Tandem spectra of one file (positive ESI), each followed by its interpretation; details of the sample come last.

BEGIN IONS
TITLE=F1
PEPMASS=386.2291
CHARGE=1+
386.229 100 C18H32N3O6+ precursor
110.071 38 C5H8N3+
340.223 21 C17H30N3O4+ (loss of CH2O2)
156.077 18 C6H10N3O2+
70.065 14 C4H8N+
86.097 9 C5H12N+
95.060 6 C5H7N2+
229.155 6 C11H21N2O3+
112.087 5 C5H10N3+
72.081 5 C4H10N+
341.229 4
215.139 3 C10H19N2O3+
84.081 2 C5H10N+
342.239 2 C17H32N3O4+ (loss of CO2)
272.172 2
217.118 2 C9H17N2O4+
83.061 2 C4H7N2+
129.102 2 C6H13N2O+
111.075 2
113.071 2 C5H9N2O+
143.118 2 C7H15N2O+
175.120 2
157.080 1
74.060 1
84.045 1
136.076 1
END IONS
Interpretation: Tentative composition C18H32N3O6+. tR 1.7 min.

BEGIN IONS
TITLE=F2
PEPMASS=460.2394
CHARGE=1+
86.097 100 C5H12N+
72.081 46 C4H10N+
70.065 25 C4H8N+
185.165 15 C10H21N2O+
102.055 15 C4H8NO2+
84.045 14 C4H6NO+
101.071 13 C4H9N2O+
173.092 12 C7H13N2O3+
231.098 12 C9H15N2O5+
215.139 12 C10H19N2O3+
201.087 11 C8H13N2O4+
243.134 10 C11H19N2O4+
242.150 9 C11H20N3O3+
74.060 9 C3H8NO+
147.077 9 C5H11N2O3+
213.163 9 C16H21+
129.104 8
120.067 8
173.131 8 C13H17+
197.132 8 C15H17+
213.091 7 C14H13O2+
132.104 7
217.086 7 C13H13O3+
201.127 7 C14H17O+
183.116 7 C14H15+
156.079 7
187.147 6 C14H19+
84.082 6 C5H10N+
171.115 6
155.084 6
87.056 6 C3H7N2O+
116.072 6
215.106 6 C14H15O2+
87.101 5
147.115 5
199.184 5
END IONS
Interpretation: Ion formula C19H34N5O8+; adduct and structure open. tR 1.4 min.

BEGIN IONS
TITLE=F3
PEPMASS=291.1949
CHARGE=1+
175.112 100 C12H15O+
166.086 96
227.143 93 C16H19O+ (loss of C2H8O2)
81.070 86 C6H9+
291.199 76 C18H27O3+ precursor
93.070 62 C7H9+
95.085 62 C7H11+
245.153 59 C16H21O2+ (loss of C2H6O)
105.070 53 C8H9+
107.086 52 C8H11+
67.055 51 C5H7+
109.065 51 C7H9O+
119.086 51 C9H11+
107.049 50 C7H7O+
151.112 47 C10H15O+
121.065 46 C8H9O+
273.189 45
135.081 43 C9H11O+
131.086 42 C10H11+
95.049 40 C6H7O+
79.054 39 C6H7+
145.101 38 C11H13+
159.117 38 C12H15+
133.101 37 C10H13+
123.080 37 C8H11O+
91.054 36 C7H7+
147.117 35 C11H15+
109.101 35 C8H13+
171.080 35
121.101 35 C9H13+
149.096 35 C10H13O+
275.204 33
71.086 33 C5H11+
69.070 33 C5H9+
137.046 33
99.080 32 C6H11O+
END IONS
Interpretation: Ion formula C18H27O3+; adduct and structure open. tR 3.0 min.

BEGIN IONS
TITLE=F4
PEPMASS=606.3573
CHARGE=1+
606.358 100 C40H48NO4+ precursor
86.097 34 C5H12N+
343.165 23
481.344 20 C35H45O+
70.065 17 C4H8N+
72.081 12 C4H10N+
120.081 10 C8H10N+
561.337 10 C39H45O3+ (loss of CH3NO)
482.346 8
436.321 7 C29H42NO2+
136.076 6 C8H10NO+
180.102 6 C10H14NO2+
84.081 6 C5H10N+
361.173 4
562.337 4
110.071 4
213.160 4
344.170 4
84.045 3 C4H6NO+
199.181 3
185.168 3
129.104 3
130.088 3
126.022 3
116.071 2 C5H10NO2+
159.094 2
437.335 2
244.169 2 C16H22NO+
482.238 2
74.061 2 C3H8NO+
301.159 2 C22H21O+
215.143 2 C15H19O+
303.174 2 C22H23O+
233.168 2
56.050 2 C3H6N+
69.071 2 C5H9+
END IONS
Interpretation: Ion formula C40H48NO4+; adduct and structure open. This ion alone may not settle the call. tR 2.9 min.

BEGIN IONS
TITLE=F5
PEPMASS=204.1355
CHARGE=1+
204.135 100 C8H18N3O3+ precursor
158.129 38 C7H16N3O+ (loss of CH2O2)
134.081 18 C5H12NO3+ (loss of C3H6N2)
138.055 15
86.097 14 C5H12N+
126.055 13 C6H8NO2+ (loss of C2H10N2O)
60.045 12 C2H6NO+
72.081 11 C4H10N+
71.049 10 C4H7O+
144.066 9 C6H10NO3+ (loss of C2H8N2)
71.061 8 C3H7N2+
118.086 8 C5H12NO2+ (loss of C3H6N2O)
84.081 8 C5H10N+
84.045 6 C4H6NO+
159.113 6 C7H15N2O2+ (loss of CH3NO)
129.102 5 C6H13N2O+ (loss of C2H5NO2)
57.045 4 C2H5N2+
130.087 4 C6H12NO2+ (loss of C2H6N2O)
116.071 3 C5H10NO2+ (loss of C3H8N2O)
117.055 3 C5H9O3+ (loss of C3H9N3)
70.065 3 C4H8N+
159.132 3
98.060 3 C5H8NO+
120.081 2
96.044 2 C5H6NO+
74.060 2 C3H8NO+
147.113 2 C6H15N2O2+ (loss of C2H3NO)
195.037 2
186.076 2
168.066 2
87.100 2
88.076 2 C4H10NO+
88.087 2 C3H10N3+
148.133 2 C7H18NO2+ (loss of CN2O)
136.076 2
187.108 2 C8H15N2O3+ (loss of NH3)
END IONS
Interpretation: Ion C8H18N3O3+, likely [M+H]+ of C8H17N3O3; structure open. tR 0.4 min.

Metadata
Species: Mus musculus
Acquired on: Q-Exactive
Study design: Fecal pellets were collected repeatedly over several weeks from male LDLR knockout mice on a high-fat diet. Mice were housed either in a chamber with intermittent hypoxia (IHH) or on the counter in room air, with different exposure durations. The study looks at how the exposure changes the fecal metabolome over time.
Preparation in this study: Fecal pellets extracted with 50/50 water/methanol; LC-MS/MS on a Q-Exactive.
Setting: In chamber
Treatment: intermittent hypoxia (IHH)
Medium: high-fat diet
Cage: 5
Extract: 50/50 water/methanol
Latitude and longitude as deposited: 32.84 N, 117.26 W
Material: feces
Dose: 6 weeks
Genotype: LDLR knockout
Time: collection 13
Project: Mouse Fecal Metabolites
Tags: Mouse, Fecal, Feces
Repository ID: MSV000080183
